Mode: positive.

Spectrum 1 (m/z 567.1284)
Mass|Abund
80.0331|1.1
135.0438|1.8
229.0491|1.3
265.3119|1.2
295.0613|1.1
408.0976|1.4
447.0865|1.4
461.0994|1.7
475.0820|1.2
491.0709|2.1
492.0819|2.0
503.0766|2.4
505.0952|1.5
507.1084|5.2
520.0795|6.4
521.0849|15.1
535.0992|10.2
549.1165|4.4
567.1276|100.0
Likely formula C32H22O10 ([M+H]+, ion C32H23O10+). Class: Anthracenes. RT 8.2 min.
Fragment ions: m/z 135.0438 C8H7O2+; m/z 229.0491 C13H9O4+; m/z 295.0613 C17H11O5+; m/z 447.0865 C28H15O6+; m/z 475.0820 C29H15O7+ (loss of C3H8O3); m/z 507.1084 C30H19O8+ (loss of C2H4O2); m/z 520.0795 C30H16O9+•; m/z 521.0849 C30H17O9+ (loss of C2H6O); m/z 549.1165 C32H21O9+ (loss of H2O); m/z 567.1276 precursor
Chance of each structure for C32H22O10 [M+H]+: Floribundone 1, COc1cc2c(c(O)c1-c1c(OC)cc(O)c3c1C(=O)c1cc(C)cc(O)c1C3=O)C(=O)c1c(O)cc(C)cc1C2=O (0.06); 7,7'-Biphyscion, COc1cc2c(c(O)c1-c1c(OC)cc3c(c1O)C(=O)c1c(O)cc(C)cc1C3=O)C(=O)c1c(O)cc(C)cc1C2=O (0.05); something else (0.89)

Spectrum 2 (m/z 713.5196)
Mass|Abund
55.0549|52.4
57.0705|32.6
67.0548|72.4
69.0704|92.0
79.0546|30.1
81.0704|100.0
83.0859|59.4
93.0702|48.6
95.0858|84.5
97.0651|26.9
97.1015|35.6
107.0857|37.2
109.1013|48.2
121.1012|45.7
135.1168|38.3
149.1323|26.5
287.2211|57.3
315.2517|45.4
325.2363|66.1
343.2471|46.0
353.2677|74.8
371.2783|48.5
C40H73O10+ fits the precursor and fragments; [M+H]+ of C40H72O10. Structure not assigned. RT 8.2 min.
Fragment ions: m/z 55.0549 C4H7+; m/z 57.0705 C4H9+; m/z 67.0548 C5H7+; m/z 69.0704 C5H9+; m/z 79.0546 C6H7+; m/z 81.0704 C6H9+; m/z 83.0859 C6H11+; m/z 93.0702 C7H9+; m/z 95.0858 C7H11+; m/z 97.0651 C6H9O+; m/z 97.1015 C7H13+; m/z 107.0857 C8H11+; m/z 109.1013 C8H13+; m/z 121.1012 C9H13+; m/z 135.1168 C10H15+; m/z 149.1323 C11H17+; m/z 287.2211 C16H31O4+; m/z 325.2363 C19H33O4+; m/z 343.2471 C19H35O5+; m/z 353.2677 C21H37O4+; m/z 371.2783 C21H39O5+

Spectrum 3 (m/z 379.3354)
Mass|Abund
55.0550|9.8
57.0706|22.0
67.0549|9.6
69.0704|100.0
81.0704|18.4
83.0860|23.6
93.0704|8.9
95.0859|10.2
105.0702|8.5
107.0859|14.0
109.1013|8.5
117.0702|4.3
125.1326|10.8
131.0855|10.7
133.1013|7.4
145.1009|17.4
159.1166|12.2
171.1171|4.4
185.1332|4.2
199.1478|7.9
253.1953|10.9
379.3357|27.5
Composition C28H43+; not identified further. RT 8.2 min.
Fragment ions: m/z 55.0550 C4H7+; m/z 57.0706 C4H9+; m/z 67.0549 C5H7+; m/z 69.0704 C5H9+; m/z 81.0704 C6H9+; m/z 83.0860 C6H11+; m/z 93.0704 C7H9+; m/z 95.0859 C7H11+; m/z 105.0702 C8H9+; m/z 107.0859 C8H11+; m/z 109.1013 C8H13+; m/z 117.0702 C9H9+; m/z 125.1326 C9H17+; m/z 131.0855 C10H11+; m/z 133.1013 C10H13+; m/z 145.1009 C11H13+; m/z 159.1166 C12H15+; m/z 171.1171 C13H15+; m/z 185.1332 C14H17+; m/z 199.1478 C15H19+; m/z 253.1953 C19H25+; m/z 379.3357 precursor
Chance of each structure: Ergosterol, CC(C)C(C)C=CC(C)C1CCC2C3=CC=C4CC(O)CCC4(C)C3CCC21C as [M+H-H2O]+ (0.26); CC(C)C(C)C=CC(C)C1CCC2C3C(O)C=C4CC(O)CCC4(C)C3CCC12C as [M+H-2H2O]+ (0.08); CC1=C(C=CC2=CCCC3(C)C2CCC3C(C)C=CC(C)C(C)C)CC(O)CC1 as [M+H-H2O]+ (0.04); ergosta-7,22-diene-3beta,6beta-diol, CC(C)C(C)C=CC(C)C1CCC2C3=CC(O)C4CC(O)CCC4(C)C3CCC21C as [M+H-2H2O]+ (0.03); something else (0.59)

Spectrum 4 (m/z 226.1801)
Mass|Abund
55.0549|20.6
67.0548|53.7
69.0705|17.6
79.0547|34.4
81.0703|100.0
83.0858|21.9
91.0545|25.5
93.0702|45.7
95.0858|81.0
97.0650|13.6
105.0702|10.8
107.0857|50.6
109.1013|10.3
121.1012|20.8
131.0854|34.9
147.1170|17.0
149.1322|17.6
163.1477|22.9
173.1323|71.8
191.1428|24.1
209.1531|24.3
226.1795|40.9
Composition C13H24NO2+; not identified further. RT 8.3 min.
Fragment ions: m/z 55.0549 C4H7+; m/z 67.0548 C5H7+; m/z 69.0705 C5H9+; m/z 79.0547 C6H7+; m/z 81.0703 C6H9+; m/z 83.0858 C6H11+; m/z 91.0545 C7H7+; m/z 93.0702 C7H9+; m/z 95.0858 C7H11+; m/z 97.0650 C6H9O+; m/z 105.0702 C8H9+; m/z 107.0857 C8H11+; m/z 109.1013 C8H13+; m/z 121.1012 C9H13+; m/z 131.0854 C10H11+ (loss of C3H13NO2); m/z 147.1170 C11H15+ (loss of C2H9NO2); m/z 149.1322 C11H17+ (loss of C2H7NO2); m/z 163.1477 C12H19+ (loss of CH5NO2); m/z 173.1323 C13H17+ (loss of 2 H2O + NH3); m/z 191.1428 C13H19O+ (loss of H2O + NH3); m/z 209.1531 C13H21O2+ (loss of NH3); m/z 226.1795 precursor

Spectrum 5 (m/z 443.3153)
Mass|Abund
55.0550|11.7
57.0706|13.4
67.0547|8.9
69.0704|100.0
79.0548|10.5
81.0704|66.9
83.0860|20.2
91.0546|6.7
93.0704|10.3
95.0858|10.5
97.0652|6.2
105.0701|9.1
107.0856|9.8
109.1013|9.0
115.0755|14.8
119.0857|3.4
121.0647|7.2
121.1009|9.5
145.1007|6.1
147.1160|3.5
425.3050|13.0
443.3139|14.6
Composition C28H43O4+; not identified further. RT 8.3 min.
Fragment ions: m/z 55.0550 C4H7+; m/z 57.0706 C4H9+; m/z 67.0547 C5H7+; m/z 69.0704 C5H9+; m/z 79.0548 C6H7+; m/z 81.0704 C6H9+; m/z 83.0860 C6H11+; m/z 91.0546 C7H7+; m/z 93.0704 C7H9+; m/z 95.0858 C7H11+; m/z 97.0652 C6H9O+; m/z 105.0701 C8H9+; m/z 107.0856 C8H11+; m/z 109.1013 C8H13+; m/z 115.0755 C6H11O2+; m/z 121.0647 C8H9O+; m/z 121.1009 C9H13+; m/z 145.1007 C11H13+; m/z 425.3050 C28H41O3+ (loss of H2O); m/z 443.3139 precursor

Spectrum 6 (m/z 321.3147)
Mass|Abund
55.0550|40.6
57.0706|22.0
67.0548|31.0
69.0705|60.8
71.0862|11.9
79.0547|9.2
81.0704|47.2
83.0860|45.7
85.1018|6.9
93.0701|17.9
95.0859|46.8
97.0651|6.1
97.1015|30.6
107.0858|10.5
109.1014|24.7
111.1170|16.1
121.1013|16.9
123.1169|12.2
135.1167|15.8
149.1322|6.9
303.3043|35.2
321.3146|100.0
Composition C22H41O+; not identified further. Class: Fatty Acyls. RT 8.3 min.
Fragment ions: m/z 55.0550 C4H7+; m/z 57.0706 C4H9+; m/z 67.0548 C5H7+; m/z 69.0705 C5H9+; m/z 71.0862 C5H11+; m/z 79.0547 C6H7+; m/z 81.0704 C6H9+; m/z 83.0860 C6H11+; m/z 85.1018 C6H13+; m/z 93.0701 C7H9+; m/z 95.0859 C7H11+; m/z 97.0651 C6H9O+; m/z 97.1015 C7H13+; m/z 107.0858 C8H11+; m/z 109.1014 C8H13+; m/z 111.1170 C8H15+; m/z 121.1013 C9H13+; m/z 123.1169 C9H15+; m/z 135.1167 C10H15+; m/z 149.1322 C11H17+; m/z 303.3043 C22H39+ (loss of H2O); m/z 321.3146 precursor

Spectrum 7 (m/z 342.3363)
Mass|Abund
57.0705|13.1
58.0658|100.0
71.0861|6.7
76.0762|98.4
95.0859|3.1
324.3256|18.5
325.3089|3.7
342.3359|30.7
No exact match. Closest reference: Lauric isopropanolamide, CCCCCCCCCCCC(=O)NCC(C)O ([M+H]+ 258.2428), shifted by +84.0939 (+C6H12). That gives C21H43NO2 ([M+H]+). Probably C6H12 more (longer chain); the site is not known. RT 8.3 min.
Fragment ions: m/z 57.0705 C4H9+; m/z 58.0658 C3H8N+; m/z 71.0861 C5H11+; m/z 76.0762 C3H10NO+; m/z 95.0859 C7H11+; m/z 324.3256 C21H42NO+ (loss of H2O); m/z 325.3089 C21H41O2+ (loss of NH3); m/z 342.3359 precursor

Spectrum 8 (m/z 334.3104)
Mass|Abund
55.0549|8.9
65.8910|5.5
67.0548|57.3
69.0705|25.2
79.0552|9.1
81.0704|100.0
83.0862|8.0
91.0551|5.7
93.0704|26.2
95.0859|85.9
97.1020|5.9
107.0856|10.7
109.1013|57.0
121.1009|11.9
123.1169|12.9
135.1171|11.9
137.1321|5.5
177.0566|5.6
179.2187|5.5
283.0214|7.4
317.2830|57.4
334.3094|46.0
Composition C22H40NO+; not identified further. RT 8.3 min.
Fragment ions: m/z 55.0549 C4H7+; m/z 67.0548 C5H7+; m/z 69.0705 C5H9+; m/z 79.0552 C6H7+; m/z 81.0704 C6H9+; m/z 83.0862 C6H11+; m/z 91.0551 C7H7+; m/z 93.0704 C7H9+; m/z 95.0859 C7H11+; m/z 97.1020 C7H13+; m/z 107.0856 C8H11+; m/z 109.1013 C8H13+; m/z 121.1009 C9H13+; m/z 123.1169 C9H15+; m/z 135.1171 C10H15+; m/z 137.1321 C10H17+; m/z 317.2830 C22H37O+ (loss of NH3); m/z 334.3094 precursor

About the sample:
Acquired on: Q Exactive Plus
Preparation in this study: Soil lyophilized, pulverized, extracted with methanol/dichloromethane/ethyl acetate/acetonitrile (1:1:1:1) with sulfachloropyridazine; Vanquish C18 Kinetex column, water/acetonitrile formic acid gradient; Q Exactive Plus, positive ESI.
This injection: method: C18 reverse phase, positive mode, Q Exactive Plus; extract: methanol/dichloromethane/ethyl acetate/acetonitrile 1:1:1:1; setting: city: Ladera Ranch; material: backyard soil; state: CA
Title: Universtiy of Oklahoma USA soils 2019
Accession: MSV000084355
